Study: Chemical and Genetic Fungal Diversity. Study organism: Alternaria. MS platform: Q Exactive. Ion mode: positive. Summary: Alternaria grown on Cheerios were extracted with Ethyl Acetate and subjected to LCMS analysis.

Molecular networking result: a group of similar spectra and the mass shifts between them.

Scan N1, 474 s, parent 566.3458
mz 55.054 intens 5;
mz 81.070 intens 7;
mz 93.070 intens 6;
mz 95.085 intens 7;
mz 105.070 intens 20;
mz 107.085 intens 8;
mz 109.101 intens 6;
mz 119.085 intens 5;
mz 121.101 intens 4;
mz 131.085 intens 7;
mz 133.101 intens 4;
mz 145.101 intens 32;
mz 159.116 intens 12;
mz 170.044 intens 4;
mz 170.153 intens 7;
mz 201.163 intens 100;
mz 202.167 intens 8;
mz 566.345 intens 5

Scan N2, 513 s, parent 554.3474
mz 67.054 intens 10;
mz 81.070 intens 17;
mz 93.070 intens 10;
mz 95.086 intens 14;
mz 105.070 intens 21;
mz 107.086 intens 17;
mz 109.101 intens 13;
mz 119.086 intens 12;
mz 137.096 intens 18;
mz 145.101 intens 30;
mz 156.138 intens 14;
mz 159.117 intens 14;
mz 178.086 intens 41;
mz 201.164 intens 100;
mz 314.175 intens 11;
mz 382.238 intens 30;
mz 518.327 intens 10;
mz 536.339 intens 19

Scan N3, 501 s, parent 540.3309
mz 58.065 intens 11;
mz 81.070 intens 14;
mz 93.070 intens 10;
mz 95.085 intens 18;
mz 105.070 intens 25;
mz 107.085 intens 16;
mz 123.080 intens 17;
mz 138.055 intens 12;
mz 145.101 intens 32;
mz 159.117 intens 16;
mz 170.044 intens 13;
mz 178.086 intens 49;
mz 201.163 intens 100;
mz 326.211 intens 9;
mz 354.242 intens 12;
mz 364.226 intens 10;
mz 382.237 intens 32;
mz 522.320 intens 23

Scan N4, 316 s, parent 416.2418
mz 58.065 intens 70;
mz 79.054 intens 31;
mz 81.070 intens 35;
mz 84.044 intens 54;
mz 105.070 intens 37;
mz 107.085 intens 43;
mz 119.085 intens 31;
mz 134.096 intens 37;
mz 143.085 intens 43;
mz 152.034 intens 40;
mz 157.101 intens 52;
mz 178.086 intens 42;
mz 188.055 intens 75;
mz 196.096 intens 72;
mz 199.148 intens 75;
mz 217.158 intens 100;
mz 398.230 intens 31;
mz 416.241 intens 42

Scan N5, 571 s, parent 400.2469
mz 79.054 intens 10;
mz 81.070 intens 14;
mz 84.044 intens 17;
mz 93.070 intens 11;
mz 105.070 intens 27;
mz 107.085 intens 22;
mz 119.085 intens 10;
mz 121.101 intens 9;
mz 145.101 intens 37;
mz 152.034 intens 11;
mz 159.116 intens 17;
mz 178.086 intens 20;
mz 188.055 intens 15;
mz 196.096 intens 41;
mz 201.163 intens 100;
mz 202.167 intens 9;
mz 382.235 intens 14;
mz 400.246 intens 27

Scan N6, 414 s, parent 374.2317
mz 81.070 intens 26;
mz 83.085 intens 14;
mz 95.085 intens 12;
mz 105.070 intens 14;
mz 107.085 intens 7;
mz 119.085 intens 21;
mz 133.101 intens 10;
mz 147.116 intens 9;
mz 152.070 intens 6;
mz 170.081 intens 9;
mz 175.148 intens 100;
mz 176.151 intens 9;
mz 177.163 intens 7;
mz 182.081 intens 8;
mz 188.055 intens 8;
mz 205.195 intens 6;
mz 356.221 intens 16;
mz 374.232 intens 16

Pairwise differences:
N5 vs N6: delta m/z 26.015, +C2H2
N4 vs N5: delta m/z 15.995, +O
N1 vs N5: delta m/z 166.099, +C10H14O2
N2 vs N5: delta m/z 154.100, +C9H14O2
N3 vs N5: delta m/z 140.084, +C8H12O2

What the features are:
N6: Level 3: C22H31NO4 | [M+H]+ | Equisetin or isomer | CC=CC1C=CC2CC(C)CCC2C1(C)C(O)=C1C(=O)C(CO)N(C)C1=O. (Organoheterocyclic compounds > Pyrrolidines)
N5: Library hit: Altersetin; C24H33NO4; [M+H]+; CC=CC=CC1C=CC2CC(C)CCC2C1(C)C(O)=C1C(=O)C(C(C)O)N=C1O. The isomer CC=CC=CC1C=CC2CC(C)CCC2C1(C)C(=O)c1c(O)[nH]c(C(C)O)c1O fits about as well. Belongs to Pyrrolines.
N4: Peaks explained: 217.158 C15H21O+, 199.148 C15H19+, 196.096 C10H14NO3+, 188.055 C7H10NO5+, 84.044 C4H6NO+, 58.065 C3H8N+. The ion is C24H34NO5+. (p = 1.00)
N1: Best ion formula, uncertain: C34H48NO6+.
N2: Formula only (level 4): ion C33H48NO6+; adduct uncertain.
N3: Fragment formulas: 382.237 C24H32NO3+, 201.163 C15H21+, 178.086 C10H12NO2+, 145.101 C11H13+. Best ion formula, uncertain: C32H46NO6+. (p = 0.80)
